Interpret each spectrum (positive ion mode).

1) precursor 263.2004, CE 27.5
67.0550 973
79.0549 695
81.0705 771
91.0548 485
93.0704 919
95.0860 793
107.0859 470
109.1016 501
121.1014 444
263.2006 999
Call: Composition C17H27O2+; not identified further. Likely class: Fatty Acyls. Confidence 1.00.
Assigned peaks: 67.0550 C5H7+; 79.0549 C6H7+; 81.0705 C6H9+; 91.0548 C7H7+; 93.0704 C7H9+; 95.0860 C7H11+; 107.0859 C8H11+; 109.1016 C8H13+; 121.1014 C9H13+; 263.2006 C17H27O2+ (precursor)

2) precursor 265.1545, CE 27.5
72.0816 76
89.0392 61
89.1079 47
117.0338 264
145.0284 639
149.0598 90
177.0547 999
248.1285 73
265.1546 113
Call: Level 2: Feruloylputrescine | C14H20N2O3 | [M+H]+ | COc1cc(C=CC(=O)NCCCCN)ccc1O. (Phenylpropanoids and polyketides / Cinnamic acids and derivatives).
Assigned peaks: 72.0816 C4H10N+; 89.0392 C7H5+; 89.1079 C4H13N2+; 117.0338 C8H5O+; 145.0284 C9H5O2+; 149.0598 C9H9O2+; 177.0547 C10H9O3+ feruloyl acylium; 248.1285 C14H18NO3+ (NH3 lost); 265.1546 C14H21N2O3+ (precursor)

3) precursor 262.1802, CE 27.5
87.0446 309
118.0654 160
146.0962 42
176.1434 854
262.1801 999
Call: Composition C16H24NO2+; not identified further. Confidence 0.99.
Assigned peaks: 87.0446 C4H7O2+; 118.0654 C8H8N+; 146.0962 C10H12N+; 176.1434 C12H18N+ (C4H6O2 lost); 262.1801 C16H24NO2+ (precursor)

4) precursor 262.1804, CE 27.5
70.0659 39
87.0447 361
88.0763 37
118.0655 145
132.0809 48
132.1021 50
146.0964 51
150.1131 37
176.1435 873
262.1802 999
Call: Composition C16H24NO2+; not identified further. Confidence 0.99.
Assigned peaks: 70.0659 C4H8N+; 87.0447 C4H7O2+; 88.0763 C4H10NO+; 118.0655 C8H8N+; 132.0809 C9H10N+; 132.1021 C6H14NO2+; 146.0964 C10H12N+; 176.1435 C12H18N+ (C4H6O2 lost); 262.1802 C16H24NO2+ (precursor)

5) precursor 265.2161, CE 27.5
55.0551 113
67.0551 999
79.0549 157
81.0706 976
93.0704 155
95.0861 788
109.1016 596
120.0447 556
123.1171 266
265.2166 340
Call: Composition C17H29O2+; not identified further. Likely class: Fatty Acyls. Confidence 1.00.
Assigned peaks: 55.0551 C4H7+; 67.0551 C5H7+; 79.0549 C6H7+; 81.0706 C6H9+; 93.0704 C7H9+; 95.0861 C7H11+; 109.1016 C8H13+; 123.1171 C9H15+; 265.2166 C17H29O2+ (precursor)

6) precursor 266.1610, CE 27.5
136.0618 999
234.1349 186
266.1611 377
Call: Ion C12H20N5O2+, likely [M+H]+ of C12H19N5O2; structure open. Likely class: Imidazopyrimidines. Confidence 0.99.
Assigned peaks: 136.0618 C5H6N5+; 234.1349 C11H16N5O+ (CH4O lost); 266.1611 C12H20N5O2+ (precursor)

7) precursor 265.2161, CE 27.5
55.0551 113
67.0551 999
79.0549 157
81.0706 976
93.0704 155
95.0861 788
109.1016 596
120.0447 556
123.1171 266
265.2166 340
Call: Composition C17H29O2+; not identified further. Likely class: Fatty Acyls. Confidence 1.00.
Assigned peaks: 55.0551 C4H7+; 67.0551 C5H7+; 79.0549 C6H7+; 81.0706 C6H9+; 93.0704 C7H9+; 95.0861 C7H11+; 109.1016 C8H13+; 123.1171 C9H15+; 265.2166 C17H29O2+ (precursor)

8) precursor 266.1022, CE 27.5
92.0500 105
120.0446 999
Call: Composition C13H16NO5+; not identified further. Confidence 0.98.
Assigned peaks: 92.0500 C6H6N+; 120.0446 C7H6NO+

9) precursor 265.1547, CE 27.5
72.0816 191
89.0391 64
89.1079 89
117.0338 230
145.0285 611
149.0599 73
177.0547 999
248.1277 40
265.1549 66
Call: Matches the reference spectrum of Feruloylputrescine. Formula C14H20N2O3, ion [M+H]+, structure O(C)c1cc(C=CC(=O)NCCCCN)ccc1O. Class: Cinnamic acids and derivatives.
Assigned peaks: 72.0816 C4H10N+; 89.0391 C7H5+; 89.1079 C4H13N2+; 117.0338 C8H5O+; 145.0285 C9H5O2+; 149.0599 C9H9O2+; 177.0547 C10H9O3+ feruloyl acylium; 248.1277 C14H18NO3+ (NH3 lost); 265.1549 C14H21N2O3+ (precursor)

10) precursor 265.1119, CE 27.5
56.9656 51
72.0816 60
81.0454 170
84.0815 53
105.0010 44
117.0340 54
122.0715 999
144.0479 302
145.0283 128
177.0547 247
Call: Composition C12H17N4OS+; not identified further. Likely class: Diazines. Confidence 0.94.
Assigned peaks: 72.0816 C4H10N+; 81.0454 C4H5N2+; 84.0815 C5H10N+; 117.0340 C8H5O+; 122.0715 C6H8N3+; 144.0479 C6H10NOS+

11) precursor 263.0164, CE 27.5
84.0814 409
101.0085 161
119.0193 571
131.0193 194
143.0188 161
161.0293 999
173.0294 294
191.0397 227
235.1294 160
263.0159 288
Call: Not annotated.

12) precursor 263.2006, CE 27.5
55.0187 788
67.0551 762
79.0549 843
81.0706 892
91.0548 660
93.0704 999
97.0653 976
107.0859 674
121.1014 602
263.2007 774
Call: Composition C17H27O2+; not identified further. Likely class: Fatty Acyls. Confidence 1.00.
Assigned peaks: 55.0187 C3H3O+; 67.0551 C5H7+; 79.0549 C6H7+; 81.0706 C6H9+; 91.0548 C7H7+; 93.0704 C7H9+; 97.0653 C6H9O+; 107.0859 C8H11+; 121.1014 C9H13+; 263.2007 C17H27O2+ (precursor)

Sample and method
Organism listed for the study: Albizia julibrissin
MS platform: Q Exactive
Project: Reference metabolome of Albizia julibrissin, several tissues, redundant spectra removed
